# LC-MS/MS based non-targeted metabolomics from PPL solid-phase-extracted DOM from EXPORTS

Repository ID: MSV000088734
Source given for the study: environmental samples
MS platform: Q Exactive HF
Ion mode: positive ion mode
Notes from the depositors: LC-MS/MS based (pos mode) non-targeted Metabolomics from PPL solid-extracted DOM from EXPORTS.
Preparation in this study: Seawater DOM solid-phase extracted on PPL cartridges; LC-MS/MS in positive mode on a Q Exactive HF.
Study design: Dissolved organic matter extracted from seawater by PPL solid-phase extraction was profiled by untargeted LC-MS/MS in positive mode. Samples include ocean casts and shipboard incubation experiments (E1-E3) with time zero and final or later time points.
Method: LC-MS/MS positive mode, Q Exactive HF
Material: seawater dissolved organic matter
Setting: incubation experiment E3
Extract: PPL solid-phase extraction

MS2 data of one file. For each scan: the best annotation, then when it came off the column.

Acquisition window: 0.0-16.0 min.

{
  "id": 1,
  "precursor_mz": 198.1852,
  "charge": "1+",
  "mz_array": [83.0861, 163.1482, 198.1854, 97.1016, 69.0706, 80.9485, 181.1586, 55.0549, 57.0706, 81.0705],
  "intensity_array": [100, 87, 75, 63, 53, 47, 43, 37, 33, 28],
  "ann": ["C6H11+", "C12H19+ (loss of H2O + NH3)", "precursor", "C7H13+", "C5H9+", "", "C12H21O+ (loss of NH3)", "C4H7+", "C4H9+", "C6H9+"]
}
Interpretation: The ion is C12H24NO+. Class: Fatty Acyls. (p = 1.00). RT 10.56 min.

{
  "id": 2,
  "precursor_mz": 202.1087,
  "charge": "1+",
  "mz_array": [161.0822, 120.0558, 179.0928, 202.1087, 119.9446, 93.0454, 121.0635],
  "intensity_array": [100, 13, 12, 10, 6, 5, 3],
  "ann": ["C8H9N4+ (loss of C2H3N)", "C6H6N3+ (loss of C4H6N2)", "", "precursor", "", "C5H5N2+", ""]
}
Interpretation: The ion is C10H12N5+. (p = 0.99). RT 14.16 min.

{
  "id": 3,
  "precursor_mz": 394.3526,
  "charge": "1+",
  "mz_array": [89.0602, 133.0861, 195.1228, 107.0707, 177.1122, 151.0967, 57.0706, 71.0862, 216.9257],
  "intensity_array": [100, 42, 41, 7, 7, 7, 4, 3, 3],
  "ann": ["", "", "C8H19O5+", "C4H11O3+", "", "C6H15O4+", "C4H9+", "", ""]
}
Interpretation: C21H48NO5+; most likely C21H44O5 as [M+NH4]+. No structure assigned. Class: Organooxygen compounds. (p = 0.98). RT 10.67 min.
Ranked candidates for C21H44O5 [M+NH4]+: 2-[2-[2-(2-tridecoxyethoxy)ethoxy]ethoxy]ethanol, CCCCCCCCCCCCCOCCOCCOCCOCCO 13%; 2-[2-[2-(2-tridecan-7-yloxyethoxy)ethoxy]ethoxy]ethanol, CCCCCCC(CCCCCC)OCCOCCOCCOCCO 6%; CCCCCCCCCCCC(C)OCCOCCOCCOCCO (in silico) 4%; something else 77%

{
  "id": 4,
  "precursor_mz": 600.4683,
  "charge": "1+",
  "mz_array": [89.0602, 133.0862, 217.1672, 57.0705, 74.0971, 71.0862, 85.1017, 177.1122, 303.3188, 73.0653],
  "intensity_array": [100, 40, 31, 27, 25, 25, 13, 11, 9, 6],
  "ann": ["C4H9O2+", "C6H13O3+", "", "C4H9+", "", "C5H11+", "C6H13+", "C8H17O4+", "", "C4H9O+"]
}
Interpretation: The ion is C30H66NO10+. Class: Organooxygen compounds. (p = 1.00). RT 10.44 min.

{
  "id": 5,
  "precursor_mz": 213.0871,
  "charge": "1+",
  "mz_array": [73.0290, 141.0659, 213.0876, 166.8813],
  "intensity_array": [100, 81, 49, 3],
  "ann": ["C3H5O2+", "C6H9N2O2+ (loss of C3H4O2)", "precursor", ""]
}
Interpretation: C9H13N2O4+; most likely C9H12N2O4 as [M+H]+. No structure assigned. (p = 0.92). RT 13.85 min.

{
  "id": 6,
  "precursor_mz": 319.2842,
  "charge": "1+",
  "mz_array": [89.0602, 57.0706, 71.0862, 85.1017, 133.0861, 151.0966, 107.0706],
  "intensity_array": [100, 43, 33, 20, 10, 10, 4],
  "ann": ["", "C4H9+", "C5H11+", "C6H13+", "", "C6H15O4+", "C4H11O3+"]
}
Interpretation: Neutral formula C18H38O4 ([M+H]+); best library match Triethylene Glycol Monododecyl Ether, SMILES CCCCCCCCCCCCOCCOCCOCCO. Chain, branch and double-bond positions are not determined. RT 10.53 min.

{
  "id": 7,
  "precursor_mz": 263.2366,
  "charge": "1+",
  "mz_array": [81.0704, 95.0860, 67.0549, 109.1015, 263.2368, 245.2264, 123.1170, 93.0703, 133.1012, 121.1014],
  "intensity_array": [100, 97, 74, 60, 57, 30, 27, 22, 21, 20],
  "ann": ["C6H9+", "C7H11+", "C5H7+", "C8H13+", "precursor", "C18H29+ (loss of H2O)", "C9H15+", "C7H9+", "C10H13+", "C9H13+"]
}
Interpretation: The ion is C18H31O+. Class: Fatty Acyls. (p = 1.00). RT 10.78 min.

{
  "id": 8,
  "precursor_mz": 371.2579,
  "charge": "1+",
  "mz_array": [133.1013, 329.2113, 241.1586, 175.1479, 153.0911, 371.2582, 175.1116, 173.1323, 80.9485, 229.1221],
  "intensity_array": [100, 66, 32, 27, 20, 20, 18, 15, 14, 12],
  "ann": ["C10H13+", "C21H29O3+ (loss of C3H6)", "C17H21O+", "C13H19+", "C9H13O2+", "precursor", "C12H15O+", "C13H17+", "", "C15H17O2+"]
}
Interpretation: The ion is C24H35O3+. (p = 0.95). RT 10.49 min.

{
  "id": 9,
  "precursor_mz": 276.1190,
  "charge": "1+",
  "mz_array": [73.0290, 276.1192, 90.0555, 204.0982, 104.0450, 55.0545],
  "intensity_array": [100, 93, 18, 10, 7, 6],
  "ann": ["C3H5O2+", "precursor", "C3H8NO2+", "C7H14N3O4+ (loss of C3H4O2)", "", "C4H7+"]
}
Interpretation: The ion is C10H18N3O6+. (p = 0.96). RT 12.70 min.

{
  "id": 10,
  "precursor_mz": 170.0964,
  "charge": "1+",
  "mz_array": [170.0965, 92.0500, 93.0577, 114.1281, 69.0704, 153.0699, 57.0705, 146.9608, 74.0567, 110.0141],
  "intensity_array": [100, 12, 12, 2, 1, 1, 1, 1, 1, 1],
  "ann": ["precursor", "C6H6N+ (loss of C6H6)", "C6H7N+•", "", "", "C12H9+ (loss of NH3)", "", "", "", ""]
}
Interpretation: The ion is C12H12N+. Class: Benzene and substituted derivatives. (p = 1.00). RT 10.66 min.

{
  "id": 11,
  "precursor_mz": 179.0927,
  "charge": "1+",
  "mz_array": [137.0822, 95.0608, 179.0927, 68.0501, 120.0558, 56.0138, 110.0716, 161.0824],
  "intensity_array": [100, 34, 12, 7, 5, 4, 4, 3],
  "ann": ["C6H9N4+ (loss of C2H2O)", "C5H7N2+ (loss of C3H4N2O)", "precursor", "C4H6N+", "C6H6N3+ (loss of C2H5NO)", "C2H2NO+", "", ""]
}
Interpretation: The ion is C8H11N4O+. (p = 1.00). RT 14.15 min.

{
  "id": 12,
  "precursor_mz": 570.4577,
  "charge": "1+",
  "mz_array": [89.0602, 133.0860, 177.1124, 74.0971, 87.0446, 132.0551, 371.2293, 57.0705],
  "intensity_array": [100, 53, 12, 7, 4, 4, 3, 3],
  "ann": ["C4H9O2+", "C6H13O3+", "C8H17O4+", "", "C4H7O2+", "", "", ""]
}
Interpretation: C29H64NO9+; most likely C29H60O9 as [M+NH4]+. No structure assigned. Class: Organooxygen compounds. (p = 0.95). RT 10.60 min.
Ranked candidates for C29H60O9 [M+NH4]+: CCCCCCCCCCCC(C)OCCOCCOCCOCCOCCOCCOCCOCCO 26%; CCCCCCCCCCCCCOCCOCCOCCOCCOCCOCCOCCOCCO 14%; CCCCCCCCCCC(CC)OCCOCCOCCOCCOCCOCCOCCOCCO (in silico) 4%; CCCCCCC(CCCCCC)OCCOCCOCCOCCOCCOCCOCCOCCO (in silico) 3%; something else 53%

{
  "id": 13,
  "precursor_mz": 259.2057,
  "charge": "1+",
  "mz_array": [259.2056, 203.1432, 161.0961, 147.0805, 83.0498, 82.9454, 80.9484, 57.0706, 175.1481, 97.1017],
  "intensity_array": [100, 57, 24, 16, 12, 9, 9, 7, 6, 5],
  "ann": ["precursor", "C14H19O+ (loss of C4H8)", "C11H13O+ (loss of C7H14)", "C10H11O+", "C5H7O+", "", "", "C4H9+", "C13H19+ (loss of C5H8O)", "C7H13+"]
}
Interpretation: The ion is C18H27O+. (p = 0.99). RT 10.58 min.

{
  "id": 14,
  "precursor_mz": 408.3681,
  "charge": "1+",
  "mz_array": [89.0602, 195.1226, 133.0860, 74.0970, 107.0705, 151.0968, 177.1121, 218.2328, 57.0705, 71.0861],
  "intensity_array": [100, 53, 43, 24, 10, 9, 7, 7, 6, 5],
  "ann": ["", "C8H19O5+", "", "", "C4H11O3+", "C6H15O4+", "", "", "C4H9+", "C5H11+"]
}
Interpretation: The ion is C22H50NO5+. Class: Organooxygen compounds. (p = 0.99). RT 10.87 min.

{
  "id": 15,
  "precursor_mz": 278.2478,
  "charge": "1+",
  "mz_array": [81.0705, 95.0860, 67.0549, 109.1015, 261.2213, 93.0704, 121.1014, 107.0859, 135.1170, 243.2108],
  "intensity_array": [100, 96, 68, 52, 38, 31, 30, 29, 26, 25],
  "ann": ["C6H9+", "C7H11+", "C5H7+", "C8H13+", "C18H29O+ (loss of NH3)", "C7H9+", "C9H13+", "C8H11+", "C10H15+", "C18H27+ (loss of H2O + NH3)"]
}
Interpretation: The ion is C18H32NO+. Class: Fatty Acyls. (p = 0.98). RT 10.51 min.

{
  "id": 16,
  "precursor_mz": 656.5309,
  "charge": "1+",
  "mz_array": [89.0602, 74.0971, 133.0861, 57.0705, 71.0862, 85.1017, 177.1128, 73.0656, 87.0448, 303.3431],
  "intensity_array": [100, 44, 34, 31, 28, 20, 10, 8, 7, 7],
  "ann": ["", "", "", "C4H9+", "C5H11+", "C6H13+", "", "C4H9O+", "C4H7O2+", ""]
}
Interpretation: The ion is C34H74NO10+. Class: Organooxygen compounds. (p = 1.00). RT 11.32 min.

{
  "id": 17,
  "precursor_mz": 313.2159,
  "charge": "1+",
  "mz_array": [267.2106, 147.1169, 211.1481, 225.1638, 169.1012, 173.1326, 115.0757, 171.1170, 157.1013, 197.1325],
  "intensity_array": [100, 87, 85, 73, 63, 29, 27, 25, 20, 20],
  "ann": ["C20H27+ (loss of CH2O2)", "C11H15+", "C16H19+", "C17H21+ (loss of C4H8O2)", "C13H13+", "C13H17+", "C6H11O2+", "C13H15+", "C12H13+", "C15H17+"]
}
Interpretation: The ion is C21H29O2+. (p = 1.00). RT 10.48 min.

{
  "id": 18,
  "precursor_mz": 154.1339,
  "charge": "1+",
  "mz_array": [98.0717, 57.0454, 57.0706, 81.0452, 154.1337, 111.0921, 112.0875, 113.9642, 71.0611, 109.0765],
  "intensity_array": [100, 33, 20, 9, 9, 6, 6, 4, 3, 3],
  "ann": ["C4H8N3+ (loss of C4H8)", "C2H5N2+ (loss of C6H11N)", "C4H9+ (loss of C4H7N3)", "C4H5N2+ (loss of C4H11N)", "precursor", "C6H11N2+ (loss of C2H5N)", "C5H10N3+ (loss of C3H6)", "", "", ""]
}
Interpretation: C8H16N3+; most likely C8H15N3 as [M+H]+. No structure assigned. (p = 0.93). RT 14.06 min.

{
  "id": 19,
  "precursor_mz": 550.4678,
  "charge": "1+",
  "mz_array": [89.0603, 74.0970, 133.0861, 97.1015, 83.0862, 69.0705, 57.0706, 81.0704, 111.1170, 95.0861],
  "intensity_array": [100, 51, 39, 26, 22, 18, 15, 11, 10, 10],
  "ann": ["", "", "", "C7H13+", "C6H11+", "C5H9+", "C4H9+", "C6H9+", "C8H15+", "C7H11+"]
}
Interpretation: The ion is C30H64NO7+. Class: Organooxygen compounds. (p = 0.95). RT 11.39 min.

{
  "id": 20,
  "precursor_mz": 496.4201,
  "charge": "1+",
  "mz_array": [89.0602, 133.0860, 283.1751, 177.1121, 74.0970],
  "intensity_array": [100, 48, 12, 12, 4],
  "ann": ["", "", "C12H27O7+", "", ""]
}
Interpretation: C26H58NO7+; most likely C26H54O7 as [M+NH4]+. No structure assigned. (p = 0.91). RT 10.84 min.
Ranked candidates for C26H54O7 [M+NH4]+: 3,6,9,12,15,18-Hexaoxadotriacontan-1-ol, CCCCCCCCCCCCCCOCCOCCOCCOCCOCCOCCO 30%; CCCCCCCCCCCCC(C)OCCOCCOCCOCCOCCOCCO (in silico) 7%; something else 63%

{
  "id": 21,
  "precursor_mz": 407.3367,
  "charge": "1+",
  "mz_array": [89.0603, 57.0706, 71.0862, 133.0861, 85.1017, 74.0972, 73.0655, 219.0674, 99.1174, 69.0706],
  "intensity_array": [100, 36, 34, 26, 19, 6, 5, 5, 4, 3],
  "ann": ["", "C4H9+", "C5H11+", "", "C6H13+", "", "C4H9O+", "", "C7H15+", "C5H9+"]
}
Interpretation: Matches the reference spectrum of Laureth-5. Formula C22H46O6, ion [M+H]+, structure C(COCCOCCOCCO)OCCOCCCCCCCCCCCC. Branching and double-bond position are not determined by this spectrum. Belongs to Organic oxygen compounds > Organooxygen compounds. RT 10.51 min.

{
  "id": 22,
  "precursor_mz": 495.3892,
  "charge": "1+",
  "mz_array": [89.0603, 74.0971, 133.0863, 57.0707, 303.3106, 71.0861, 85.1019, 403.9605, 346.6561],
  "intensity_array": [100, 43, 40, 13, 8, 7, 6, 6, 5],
  "ann": ["C4H9O2+", "", "C6H13O3+", "C4H9+", "", "C5H11+", "C6H13+", "", ""]
}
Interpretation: C26H55O8+; most likely C26H54O8 as [M+H]+. No structure assigned. Class: Organooxygen compounds. (p = 0.93). RT 10.38 min.
Ranked candidates for C26H54O8 [M+H]+: Dodecylheptaglycol, CCCCCCCCCCCCOCCOCCOCCOCCOCCOCCOCCO 48%; something else 52%

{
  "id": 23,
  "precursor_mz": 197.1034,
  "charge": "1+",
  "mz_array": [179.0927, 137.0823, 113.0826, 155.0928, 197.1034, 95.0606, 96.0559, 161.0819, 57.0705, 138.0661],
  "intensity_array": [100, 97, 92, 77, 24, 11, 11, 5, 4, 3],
  "ann": ["C8H11N4O+ (loss of H2O)", "C6H9N4+ (loss of C2H4O2)", "C4H9N4+ (loss of C4H4O2)", "C6H11N4O+ (loss of C2H2O)", "precursor", "C5H7N2+", "C4H6N3+", "C8H9N4+ (loss of 2 H2O)", "C4H9+", ""]
}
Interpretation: C8H13N4O2+; most likely C8H12N4O2 as [M+H]+. No structure assigned. (p = 0.99). RT 14.06 min.

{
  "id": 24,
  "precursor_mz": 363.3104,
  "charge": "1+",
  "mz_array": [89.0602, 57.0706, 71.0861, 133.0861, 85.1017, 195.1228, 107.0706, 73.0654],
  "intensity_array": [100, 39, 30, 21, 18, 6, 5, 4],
  "ann": ["", "C4H9+", "C5H11+", "", "C6H13+", "C8H19O5+", "C4H11O3+", "C4H9O+"]
}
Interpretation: [M+H]+ of 3,6,9,12-Tetraoxatetracosan-1-ol (C20H42O5); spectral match. CCCCCCCCCCCCOCCOCCOCCOCCO The spectrum does not place double bonds or branches. RT 10.52 min.

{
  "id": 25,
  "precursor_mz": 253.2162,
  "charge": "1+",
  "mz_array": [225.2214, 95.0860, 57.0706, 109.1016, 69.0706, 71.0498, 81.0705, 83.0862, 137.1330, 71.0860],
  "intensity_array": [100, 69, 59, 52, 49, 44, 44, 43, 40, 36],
  "ann": ["C15H29O+ (loss of CO)", "C7H11+", "C4H9+", "C8H13+", "C5H9+", "C4H7O+", "C6H9+", "C6H11+", "C10H17+", "C5H11+"]
}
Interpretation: The ion is C16H29O2+. Class: Fatty Acyls. (p = 1.00). RT 10.35 min.

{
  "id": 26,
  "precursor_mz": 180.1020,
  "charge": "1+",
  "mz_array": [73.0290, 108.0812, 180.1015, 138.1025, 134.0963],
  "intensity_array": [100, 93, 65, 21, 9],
  "ann": ["C3H5O2+", "C7H10N+ (loss of C3H4O2)", "precursor", "", "C9H12N+ (loss of CH2O2)"]
}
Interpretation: The ion is C10H14NO2+. (p = 1.00). RT 13.91 min.
Ranked candidates for C10H13NO2 [M+H]+: 3-hydroxy-N-(4-methylphenyl)propanamide, Cc1ccc(NC(=O)CCO)cc1 7%; 5-(3-hydroxypropionyl)-2,3-dihydro-1H-pyrrolizine, O=C(CCO)c1ccc2n1CCC2 3%; something else 90%

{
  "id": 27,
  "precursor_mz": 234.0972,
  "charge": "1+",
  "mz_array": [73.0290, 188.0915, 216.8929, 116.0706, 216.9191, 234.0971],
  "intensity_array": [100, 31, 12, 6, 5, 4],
  "ann": ["C3H5O2+", "C8H14NO4+ (loss of CH2O2)", "", "C5H10NO2+", "", "precursor"]
}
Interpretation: The ion is C9H16NO6+. Class: Carboxylic acids and derivatives. (p = 0.99). RT 12.17 min.
Ranked candidates for C9H15NO6 [M+H]+: 2-[bis(2-formyloxyethyl)amino]ethyl formate, O=COCCN(CCOC=O)CCOC=O 42%; 3-[bis(2-formyloxyethyl)amino]propanoic acid, O=COCCN(CCOC=O)CCC(=O)O 5%; 3-[bis(2-carboxyethyl)amino]propanoic acid, O=C(O)CCN(CCC(=O)O)CCC(=O)O 4%; something else 49%

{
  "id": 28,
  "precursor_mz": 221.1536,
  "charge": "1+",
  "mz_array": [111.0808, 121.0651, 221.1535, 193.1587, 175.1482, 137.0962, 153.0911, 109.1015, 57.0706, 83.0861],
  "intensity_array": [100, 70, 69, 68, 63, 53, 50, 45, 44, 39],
  "ann": ["C7H11O+", "C8H9O+", "precursor", "C13H21O+ (loss of CO)", "C13H19+ (loss of CH2O2)", "C9H13O+ (loss of C5H8O)", "C9H13O2+ (loss of C5H8)", "C8H13+", "C4H9+", "C6H11+"]
}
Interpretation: The ion is C14H21O2+. (p = 1.00). RT 10.42 min.

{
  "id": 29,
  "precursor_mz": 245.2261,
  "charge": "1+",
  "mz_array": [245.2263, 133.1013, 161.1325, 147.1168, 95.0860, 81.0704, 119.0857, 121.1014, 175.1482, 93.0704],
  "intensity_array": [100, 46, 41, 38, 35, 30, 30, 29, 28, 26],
  "ann": ["precursor", "C10H13+", "C12H17+ (loss of C6H12)", "C11H15+ (loss of C7H14)", "C7H11+", "C6H9+", "C9H11+", "C9H13+", "C13H19+ (loss of C5H10)", "C7H9+"]
}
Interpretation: The ion is C18H29+. (p = 1.00). RT 10.55 min.
Ranked candidates for C18H30O [M+H-H2O]+: octadeca-7,9,12,15-tetraen-6-ol, CCC=CCC=CCC=CC=CC(O)CCCCC 44%; octadeca-3,6,10,12-tetraen-9-ol, CCC=CCC=CCC(O)C=CC=CCCCCC 6%; octadeca-4,6,9,12-tetraen-3-ol, CCCCCC=CCC=CCC=CC=CC(O)CC 4%; something else 46%

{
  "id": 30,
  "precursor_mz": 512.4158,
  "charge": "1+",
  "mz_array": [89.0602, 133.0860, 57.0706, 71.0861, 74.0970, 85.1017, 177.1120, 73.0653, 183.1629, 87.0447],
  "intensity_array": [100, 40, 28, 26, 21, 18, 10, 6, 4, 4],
  "ann": ["C4H9O2+", "C6H13O3+", "C4H9+", "C5H11+", "", "C6H13+", "C8H17O4+", "C4H9O+", "", ""]
}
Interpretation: The ion is C26H58NO8+. Class: Organooxygen compounds. (p = 1.00). RT 10.47 min.

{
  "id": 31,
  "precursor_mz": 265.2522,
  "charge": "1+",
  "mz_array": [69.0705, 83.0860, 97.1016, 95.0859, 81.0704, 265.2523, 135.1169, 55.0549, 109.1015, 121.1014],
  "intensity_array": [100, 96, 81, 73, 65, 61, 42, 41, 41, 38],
  "ann": ["C5H9+", "C6H11+", "C7H13+", "C7H11+", "C6H9+", "precursor", "C10H15+", "C4H7+", "C8H13+", "C9H13+"]
}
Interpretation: The ion is C18H33O+. Class: Fatty Acyls. (p = 1.00). RT 10.84 min.

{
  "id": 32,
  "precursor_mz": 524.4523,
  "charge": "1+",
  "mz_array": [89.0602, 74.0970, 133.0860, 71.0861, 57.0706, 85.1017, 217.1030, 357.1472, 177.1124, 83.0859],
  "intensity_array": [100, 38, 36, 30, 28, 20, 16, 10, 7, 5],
  "ann": ["", "", "", "C5H11+", "C4H9+", "C6H13+", "", "", "", "C6H11+"]
}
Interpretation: The ion is C28H62NO7+. Class: Organooxygen compounds. (p = 0.99). RT 11.35 min.

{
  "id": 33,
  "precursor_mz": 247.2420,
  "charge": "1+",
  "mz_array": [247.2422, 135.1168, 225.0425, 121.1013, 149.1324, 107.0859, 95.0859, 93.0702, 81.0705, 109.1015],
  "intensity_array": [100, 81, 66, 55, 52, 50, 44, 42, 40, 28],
  "ann": ["precursor", "C10H15+", "", "C9H13+", "C11H17+ (loss of C7H14)", "C8H11+", "C7H11+", "C7H9+", "C6H9+", "C8H13+"]
}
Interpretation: The ion is C18H31+. (p = 0.97). RT 10.87 min.

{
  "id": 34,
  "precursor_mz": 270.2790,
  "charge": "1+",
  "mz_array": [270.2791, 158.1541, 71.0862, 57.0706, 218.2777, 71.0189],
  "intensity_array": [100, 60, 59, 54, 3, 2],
  "ann": ["precursor", "C9H20NO+", "C5H11+", "C4H9+", "", ""]
}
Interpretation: C17H36NO+; most likely C17H35NO as [M+H]+. No structure assigned. (p = 0.97). RT 10.87 min.
Ranked candidates for C17H35NO [M+H]+: N,N-bis(2-ethylhexyl)formamide, CCCCC(CC)CN(C=O)CC(CC)CCCC 28%; N,N-dioctylformamide, CCCCCCCCN(C=O)CCCCCCCC 6%; N-octylnonanamide, CCCCCCCCNC(=O)CCCCCCCC 4%; something else 62%

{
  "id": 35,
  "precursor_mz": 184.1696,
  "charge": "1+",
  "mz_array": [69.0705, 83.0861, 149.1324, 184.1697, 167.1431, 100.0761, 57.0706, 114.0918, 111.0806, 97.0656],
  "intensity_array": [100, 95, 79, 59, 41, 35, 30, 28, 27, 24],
  "ann": ["C5H9+", "C6H11+", "C11H17+ (loss of H2O + NH3)", "precursor", "C11H19O+ (loss of NH3)", "C5H10NO+ (loss of C6H12)", "C4H9+", "C6H12NO+ (loss of C5H10)", "C7H11O+ (loss of C4H11N)", "C6H9O+ (loss of C5H13N)"]
}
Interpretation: The ion is C11H22NO+. (p = 0.99). RT 10.57 min.
Ranked candidates for C11H23NO2 [M+H-H2O]+: 3-hydroxyundecanamide, CCCCCCCCC(O)CC(N)=O 23%; something else 77%
